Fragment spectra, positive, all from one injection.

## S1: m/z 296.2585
67.0550 [33] [C5H7+] / 69.0706 [22] [C5H9+] / 71.0862 [48] [C5H11+] / 81.0705 [65] [C6H9+] / 83.0862 [23] [C6H11+] / 95.0861 [100] [C7H11+] / 99.0809 [32] [C6H11O+] / 109.1015 [54] [C8H13+]
123.1171 [20] [C9H15+] / 147.1169 [28] [C11H15+] / 261.2209 [13] / 279.2319 [75] [C18H31O2+ loss of NH3] / 280.2354 [20] / 296.2585 [17] [C18H34NO2+ precursor]
Assignment: Composition C18H34NO2+; not identified further. Retention time: 314 s.

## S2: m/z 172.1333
67.0550 [59] [C5H7+] / 83.0861 [7] [C6H11+ loss of C3H7NO2] / 86.0970 [6] / 90.9037 [6] / 100.1126 [64] / 109.1016 [100] [C8H13+ loss of CH5NO2] / 110.1048 [8] / 119.0856 [8] [C9H11+ loss of 2 H2O + NH3]
128.1436 [19] / 131.9301 [9] / 148.9772 [9] / 149.9405 [17] / 150.0142 [8] / 155.1068 [20] [C9H15O2+ loss of NH3]
Assignment: Composition C9H18NO2+; not identified further. Retention time: 345 s.

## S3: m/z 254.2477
57.0707 [23] [C4H9+] / 60.0452 [12] [C2H6NO+] / 69.0706 [49] [C5H9+] / 83.0862 [44] [C6H11+] / 91.8863 [14] / 95.0861 [16] [C7H11+] / 97.1017 [19] [C7H13+] / 111.1173 [16] [C8H15+]
121.1014 [14] [C9H13+] / 125.1328 [10] [C9H17+] / 135.1173 [15] [C10H15+] / 212.2377 [35] [C14H30N+ loss of C2H2O] / 219.2108 [12] [C16H27+ loss of H2O + NH3] / 254.2479 [100] [C16H32NO+ precursor]
Assignment: Composition C16H32NO+; not identified further. Retention time: 377 s.

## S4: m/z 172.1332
67.0549 [55] [C5H7+] / 81.0705 [5] [C6H9+ loss of C3H9NO2] / 83.0861 [5] [C6H11+ loss of C3H7NO2] / 95.0860 [7] [C7H11+ loss of C2H7NO2] / 100.1125 [7] / 109.1015 [100] [C8H13+ loss of CH5NO2] / 110.1048 [10] / 111.0807 [5] [C7H11O+ loss of C2H7NO]
119.0858 [8] [C9H11+ loss of 2 H2O + NH3] / 130.9665 [7] / 137.0961 [6] [C9H13O+ loss of H2O + NH3] / 148.9770 [8] / 155.1066 [18] [C9H15O2+ loss of NH3]
Assignment: Ion C9H18NO2+, likely [M+NH4]+ of C9H14O2; structure open. Retention time: 161 s.

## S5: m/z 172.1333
67.0550 [54] [C5H7+] / 89.9404 [7] / 95.0861 [8] [C7H11+ loss of C2H7NO2] / 100.1126 [31] / 107.9508 [8] / 109.1016 [100] [C8H13+ loss of CH5NO2] / 110.1049 [10] / 119.0858 [8] [C9H11+ loss of 2 H2O + NH3]
128.1436 [8] / 130.9666 [28] / 137.0962 [6] [C9H13O+ loss of H2O + NH3] / 142.1466 [21] / 148.9771 [34] / 155.1067 [20] [C9H15O2+ loss of NH3]
Assignment: Composition C9H18NO2+; not identified further. Retention time: 172 s.

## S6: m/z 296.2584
57.0707 [76] [C4H9+] / 67.0550 [46] [C5H7+] / 69.0706 [70] [C5H9+] / 80.9484 [88] / 81.0705 [70] [C6H9+] / 82.9455 [41] / 83.0861 [49] [C6H11+] / 90.9771 [62]
93.0704 [38] [C7H9+] / 95.0861 [65] [C7H11+] / 107.0859 [46] [C8H11+] / 109.1016 [56] [C8H13+] / 121.1014 [49] [C9H13+] / 279.2318 [100] [C18H31O2+ loss of NH3]
Assignment: Composition C18H34NO2+; not identified further. Retention time: 367 s.

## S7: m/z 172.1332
67.0550 [47] [C5H7+] / 83.0862 [8] [C6H11+ loss of C3H7NO2] / 89.0714 [7] / 95.0860 [8] [C7H11+ loss of C2H7NO2] / 100.1125 [63] / 109.1016 [100] [C8H13+ loss of CH5NO2] / 110.1049 [13] / 119.0859 [9] [C9H11+ loss of 2 H2O + NH3]
128.1436 [21] / 131.9299 [8] / 137.0963 [6] [C9H13O+ loss of H2O + NH3] / 148.9770 [7] / 149.9404 [14] / 155.1067 [18] [C9H15O2+ loss of NH3]
Assignment: Composition C9H18NO2+; not identified further. Retention time: 366 s.

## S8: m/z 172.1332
67.0550 [47] [C5H7+] / 95.0862 [7] [C7H11+ loss of C2H7NO2] / 100.1125 [64] / 109.1015 [100] [C8H13+ loss of CH5NO2] / 110.1050 [9] / 119.0858 [8] [C9H11+ loss of 2 H2O + NH3] / 128.1436 [15] / 130.9665 [7]
131.9299 [7] / 142.1465 [15] / 148.9770 [8] / 149.9405 [9] / 150.0143 [11] / 155.1068 [17] [C9H15O2+ loss of NH3]
Assignment: Composition C9H18NO2+; not identified further. Retention time: 292 s.

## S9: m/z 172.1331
67.0550 [58] [C5H7+] / 95.0861 [9] [C7H11+ loss of C2H7NO2] / 100.1126 [71] / 109.1016 [100] [C8H13+ loss of CH5NO2] / 110.1049 [10] / 113.1077 [9] / 128.1436 [20] / 130.9666 [9]
131.9299 [9] / 142.1466 [26] / 148.9771 [12] / 149.9406 [13] / 150.0143 [10] / 155.1067 [23] [C9H15O2+ loss of NH3]
Assignment: Composition C9H18NO2+; not identified further. Retention time: 282 s.

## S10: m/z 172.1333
67.0550 [47] [C5H7+] / 81.0705 [6] [C6H9+ loss of C3H9NO2] / 95.0861 [8] [C7H11+ loss of C2H7NO2] / 100.1126 [58] / 109.1016 [100] [C8H13+ loss of CH5NO2] / 110.1049 [10] / 111.0808 [6] [C7H11O+ loss of C2H7NO] / 119.0858 [9] [C9H11+ loss of 2 H2O + NH3]
128.1437 [18] / 131.9300 [9] / 148.9771 [9] / 149.9406 [15] / 150.0143 [6] / 155.1067 [20] [C9H15O2+ loss of NH3]
Assignment: Composition C9H18NO2+; not identified further. Retention time: 355 s.

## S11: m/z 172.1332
67.0550 [59] [C5H7+] / 100.1126 [71] / 109.1016 [100] [C8H13+ loss of CH5NO2] / 110.1049 [11] / 122.0194 [8] / 128.1436 [16] / 130.9666 [10] / 131.9299 [9]
137.0963 [8] [C9H13O+ loss of H2O + NH3] / 142.1466 [11] / 148.9772 [12] / 149.9405 [15] / 150.0143 [10] / 155.1067 [24] [C9H15O2+ loss of NH3]
Assignment: Composition C9H18NO2+; not identified further. Retention time: 304 s.

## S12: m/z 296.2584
57.0707 [100] [C4H9+] / 67.0549 [50] [C5H7+] / 69.0706 [66] [C5H9+] / 71.0863 [51] [C5H11+] / 80.9485 [56] / 81.0706 [96] [C6H9+] / 83.0862 [70] [C6H11+] / 90.9772 [64]
95.0861 [90] [C7H11+] / 109.1016 [61] [C8H13+] / 121.1016 [50] [C9H13+] / 135.1168 [58] [C10H15+] / 279.2318 [93] [C18H31O2+ loss of NH3] / 283.0309 [43]
Assignment: Composition C18H34NO2+; not identified further. Retention time: 346 s.

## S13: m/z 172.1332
67.0550 [51] [C5H7+] / 89.9404 [7] / 95.0860 [7] [C7H11+ loss of C2H7NO2] / 100.1126 [49] / 107.9509 [9] / 109.1016 [100] [C8H13+ loss of CH5NO2] / 110.1049 [8] / 113.1077 [11]
128.1436 [10] / 130.9666 [29] / 142.1466 [32] / 148.9771 [38] / 150.0141 [7] / 155.1067 [20] [C9H15O2+ loss of NH3]
Assignment: Composition C9H18NO2+; not identified further. Retention time: 182 s.

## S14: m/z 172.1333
67.0550 [50] [C5H7+] / 72.0815 [6] / 95.0860 [9] [C7H11+ loss of C2H7NO2] / 100.1126 [62] / 109.1016 [100] [C8H13+ loss of CH5NO2] / 110.1049 [13] / 119.0858 [7] [C9H11+ loss of 2 H2O + NH3] / 128.1436 [15]
131.9301 [11] / 137.0962 [6] [C9H13O+ loss of H2O + NH3] / 148.9772 [8] / 149.9403 [16] / 150.0142 [9] / 155.1066 [20] [C9H15O2+ loss of NH3]
Assignment: Composition C9H18NO2+; not identified further. Retention time: 334 s.

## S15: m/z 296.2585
57.0707 [91] [C4H9+] / 67.0550 [64] [C5H7+] / 69.0706 [72] [C5H9+] / 81.0705 [100] [C6H9+] / 83.0862 [94] [C6H11+] / 93.0704 [50] [C7H9+] / 95.0861 [92] [C7H11+] / 97.1016 [48] [C7H13+]
107.0859 [53] [C8H11+] / 109.1016 [58] [C8H13+] / 121.1014 [86] [C9H13+] / 135.1169 [93] [C10H15+] / 233.2265 [54] [C17H29+ loss of CH5NO2] / 279.2321 [78] [C18H31O2+ loss of NH3]
Assignment: Composition C18H34NO2+; not identified further. Retention time: 336 s.

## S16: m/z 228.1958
67.0549 [24] [C5H7+] / 69.0707 [17] [C5H9+] / 81.0705 [43] [C6H9+] / 83.0862 [27] [C6H11+] / 95.0860 [100] [C7H11+] / 97.1018 [17] [C7H13+] / 109.1016 [67] [C8H13+] / 119.0859 [22] [C9H11+]
133.1016 [19] [C10H13+ loss of C3H13NO2] / 147.1172 [17] [C11H15+ loss of C2H11NO2] / 151.1485 [15] [C11H19+ loss of C2H7NO2] / 163.9405 [20] / 175.1483 [56] [C13H19+ loss of 2 H2O + NH3] / 193.1587 [31] [C13H21O+ loss of H2O + NH3]
Assignment: Composition C13H26NO2+; not identified further. Likely class: Fatty Acyls. Retention time: 258 s.

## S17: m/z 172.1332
67.0550 [54] [C5H7+] / 83.0861 [6] [C6H11+ loss of C3H7NO2] / 95.0861 [8] [C7H11+ loss of C2H7NO2] / 100.1126 [45] / 109.1016 [100] [C8H13+ loss of CH5NO2] / 110.1049 [10] / 119.0858 [9] [C9H11+ loss of 2 H2O + NH3] / 128.1436 [12]
131.9299 [6] / 137.0962 [6] [C9H13O+ loss of H2O + NH3] / 148.9773 [7] / 149.9404 [11] / 150.0143 [6] / 155.1068 [17] [C9H15O2+ loss of NH3]
Assignment: Composition C9H18NO2+; not identified further. Retention time: 324 s.

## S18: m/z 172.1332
67.0550 [56] [C5H7+] / 90.9038 [6] / 100.1125 [59] / 101.1159 [7] / 109.1015 [100] [C8H13+ loss of CH5NO2] / 110.1049 [12] / 119.0858 [7] [C9H11+ loss of 2 H2O + NH3] / 128.1436 [16]
130.9667 [7] / 142.1465 [6] / 148.9771 [10] / 149.9404 [11] / 150.0143 [10] / 155.1067 [18] [C9H15O2+ loss of NH3]
Assignment: Composition C9H18NO2+; not identified further. Retention time: 314 s.

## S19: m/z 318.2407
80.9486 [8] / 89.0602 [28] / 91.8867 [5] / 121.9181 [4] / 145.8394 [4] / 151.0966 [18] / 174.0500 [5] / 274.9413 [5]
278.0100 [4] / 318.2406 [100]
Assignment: Composition C18H33NNaO2+; not identified further. This ion alone may not settle the call. Retention time: 359 s.

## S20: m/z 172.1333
67.0550 [53] [C5H7+] / 72.0815 [6] / 86.0970 [6] / 95.0861 [7] [C7H11+ loss of C2H7NO2] / 100.1126 [75] / 109.1016 [100] [C8H13+ loss of CH5NO2] / 110.1050 [12] / 119.0858 [9] [C9H11+ loss of 2 H2O + NH3]
128.1436 [29] / 131.9300 [10] / 137.0963 [7] [C9H13O+ loss of H2O + NH3] / 148.9772 [7] / 149.9405 [18] / 155.1068 [24] [C9H15O2+ loss of NH3]
Assignment: Composition C9H18NO2+; not identified further. Retention time: 377 s.

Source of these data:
Acquired on: Q Exactive
Study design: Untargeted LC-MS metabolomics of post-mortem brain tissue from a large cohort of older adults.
Sample metadata: run type: blank
Study: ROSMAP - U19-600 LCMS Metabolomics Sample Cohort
